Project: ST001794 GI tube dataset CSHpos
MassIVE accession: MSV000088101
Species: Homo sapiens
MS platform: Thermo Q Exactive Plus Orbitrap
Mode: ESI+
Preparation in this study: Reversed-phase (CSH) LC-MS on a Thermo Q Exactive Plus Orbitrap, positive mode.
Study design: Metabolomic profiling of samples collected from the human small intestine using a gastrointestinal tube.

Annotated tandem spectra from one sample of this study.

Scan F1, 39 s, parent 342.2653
MZ 73.0286; y 2
MZ 83.0859; y 2
MZ 85.0287; y 100; id C4H5O2+
MZ 97.1017; y 2
MZ 99.0448; y 3
MZ 144.1025; y 3
MZ 157.0503; y 3
MZ 181.1598; y 6; id C12H21O+
MZ 199.1699; y 3
MZ 283.1916; y 22; id C16H27O4+
MZ 342.2653; y 91; id C19H36NO4+ precursor
Annotation: [M+H]+ of CAR 12:1, C19H35NO4 (rule-based lipid annotation). The chain is known only by its carbons and double bonds.

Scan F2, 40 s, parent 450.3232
MZ 76.0395; y 11; id C2H6NO2+
MZ 107.0861; y 3
MZ 135.1175; y 5; id C10H15+
MZ 147.1175; y 5; id C11H15+
MZ 149.1335; y 4; id C11H17+
MZ 158.0818; y 6; id C7H12NO3+
MZ 161.1335; y 5; id C12H17+
MZ 197.8392; y 6
MZ 201.1651; y 5; id C15H21+
MZ 203.1434; y 2
MZ 211.1487; y 4; id C16H19+
MZ 215.1817; y 8
MZ 225.1649; y 2
MZ 229.1603; y 4; id C16H21O+
MZ 229.1972; y 3
MZ 239.1809; y 2
MZ 304.1874; y 2
MZ 321.2593; y 17; id C24H33+
MZ 339.2698; y 32; id C24H35O+
MZ 414.3023; y 100; id C26H40NO3+
MZ 432.3120; y 4; id C26H42NO4+
Annotation: The ion is C26H44NO5+. Likely class: Steroids and steroid derivatives. Estimated probability 1.00.

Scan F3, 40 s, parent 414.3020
MZ 76.0396; y 19; id C2H6NO2+
MZ 81.0702; y 5; id C6H9+
MZ 95.0860; y 6; id C7H11+
MZ 107.0858; y 6; id C8H11+
MZ 109.1016; y 5; id C8H13+
MZ 121.1017; y 7; id C9H13+
MZ 133.1017; y 6; id C10H13+
MZ 135.1174; y 8; id C10H15+
MZ 145.1016; y 4; id C11H13+
MZ 147.1174; y 7; id C11H15+
MZ 149.1330; y 6; id C11H17+
MZ 158.0819; y 12; id C7H12NO3+
MZ 159.1174; y 5; id C12H15+
MZ 161.1331; y 8; id C12H17+
MZ 175.1486; y 7; id C13H19+
MZ 177.1280; y 5; id C12H17O+
MZ 187.1488; y 4; id C14H19+
MZ 189.1646; y 4; id C14H21+
MZ 201.1648; y 10; id C15H21+
MZ 203.1443; y 4; id C14H19O+
MZ 211.1490; y 10; id C16H19+
MZ 215.1803; y 14; id C16H23+
MZ 225.1645; y 5; id C17H21+
MZ 229.1599; y 6; id C16H21O+
MZ 229.1968; y 5; id C17H25+
MZ 321.2589; y 23; id C24H33+
MZ 339.2697; y 38; id C24H35O+
MZ 414.3018; y 100; id C26H40NO3+ precursor
Annotation: The ion is C26H40NO3+. Likely class: Steroids and steroid derivatives. Possibly formed in the source. Estimated probability 1.00.

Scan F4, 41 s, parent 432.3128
MZ 76.0396; y 14; id C2H6NO2+
MZ 95.0857; y 3
MZ 107.0854; y 4; id C8H11+
MZ 119.0860; y 6; id C9H11+
MZ 133.1014; y 3
MZ 135.1178; y 5; id C10H15+
MZ 147.1170; y 5; id C11H15+
MZ 149.1335; y 5; id C11H17+
MZ 158.0813; y 8; id C7H12NO3+
MZ 159.1171; y 3
MZ 161.1330; y 5; id C12H17+
MZ 175.1488; y 5; id C13H19+
MZ 177.1279; y 3
MZ 189.1640; y 4
MZ 201.1636; y 7; id C15H21+
MZ 203.1440; y 4
MZ 203.1797; y 3
MZ 211.1486; y 4
MZ 213.1644; y 3
MZ 215.1803; y 7; id C16H23+
MZ 229.1594; y 3
MZ 238.1445; y 3
MZ 239.1802; y 3
MZ 252.1600; y 3
MZ 321.2592; y 18; id C24H33+
MZ 339.2697; y 27; id C24H35O+
MZ 414.3017; y 100; id C26H40NO3+
MZ 432.3151; y 5; id C26H42NO4+ precursor
Annotation: The ion is C26H42NO4+. Likely class: Steroids and steroid derivatives. Possibly formed in the source. Estimated probability 1.00.

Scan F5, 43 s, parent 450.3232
MZ 76.0395; y 14; id C2H6NO2+
MZ 107.0863; y 2
MZ 109.1019; y 3
MZ 121.1020; y 4
MZ 135.1176; y 4
MZ 147.1170; y 4
MZ 149.1333; y 3; id C11H17+
MZ 158.0819; y 5; id C7H12NO3+
MZ 161.1321; y 3; id C12H17+
MZ 189.1627; y 3
MZ 201.1651; y 8; id C15H21+
MZ 211.1486; y 4
MZ 215.1809; y 9; id C16H23+
MZ 247.7513; y 2
MZ 321.2607; y 15
MZ 339.2711; y 24
MZ 363.8194; y 2
MZ 414.3022; y 100; id C26H40NO3+
MZ 414.3491; y 2
MZ 428.2348; y 2
Annotation: Level 3: C26H43NO5 | [M+H]+ | Glycoursodeoxycholic acid or isomer | CC(CCC(=O)NCC(=O)O)C1CCC2C3C(O)CC4CC(O)CCC4(C)C3CCC12C Ambiguous: glycodeoxycholic acid (CC(CCC(=O)NCC(=O)O)C1CCC2C3CCC4CC(O)CCC4(C)C3CC(O)C12C) fits too. Compound class: Steroids and steroid derivatives.

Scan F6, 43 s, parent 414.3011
MZ 74.0967; y 24; id C4H12N+
MZ 76.0396; y 11; id C2H6NO2+
MZ 81.0700; y 2; id C6H9+
MZ 85.0286; y 2; id C4H5O2+
MZ 95.0859; y 5; id C7H11+
MZ 107.0858; y 2; id C8H11+
MZ 109.1014; y 3; id C8H13+
MZ 121.1017; y 5; id C9H13+
MZ 133.1016; y 3; id C10H13+
MZ 135.1172; y 5; id C10H15+
MZ 147.1174; y 5; id C11H15+
MZ 149.1331; y 2; id C11H17+
MZ 158.0819; y 6; id C7H12NO3+
MZ 161.1333; y 5; id C12H17+
MZ 175.1488; y 5; id C13H19+
MZ 189.1658; y 3
MZ 201.1643; y 8; id C15H21+
MZ 203.1444; y 2; id C14H19O+
MZ 211.1488; y 5; id C16H19+
MZ 215.1799; y 12; id C16H23+
MZ 216.1966; y 7; id C12H26NO2+
MZ 239.1808; y 2; id C18H23+
MZ 243.1772; y 2
MZ 243.2106; y 3
MZ 321.2589; y 15; id C24H33+
MZ 339.2697; y 19; id C24H35O+
MZ 341.2817; y 5
MZ 414.3012; y 100; id C26H40NO3+ precursor
Annotation: The ion is C26H40NO3+. Likely class: Steroids and steroid derivatives. Estimated probability 0.96. May be an in-source fragment of F2.

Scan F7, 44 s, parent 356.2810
MZ 83.0854; y 4
MZ 85.0287; y 98; id C4H5O2+
MZ 88.1124; y 4
MZ 90.9771; y 5
MZ 97.1017; y 8; id C7H13+
MZ 111.1170; y 2
MZ 144.1021; y 2
MZ 195.1749; y 5; id C13H23O+
MZ 297.2072; y 16; id C17H29O4+
MZ 356.2806; y 100; id C20H38NO4+ precursor
Annotation: CAR 13:1, C20H37NO4, [M+H]+; acylcarnitine by its class-specific fragments.

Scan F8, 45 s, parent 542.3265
MZ 86.0967; y 11; id C5H12N+
MZ 104.1073; y 14; id C5H14NO+
MZ 125.0003; y 5; id C2H6O4P+
MZ 184.0740; y 100; id C5H15NO4P+
MZ 542.3264; y 7; id C28H49NO7P+ precursor
Annotation: lysophosphatidylcholine; LPC 20:5; C28H48NO7P; [M+H]+.
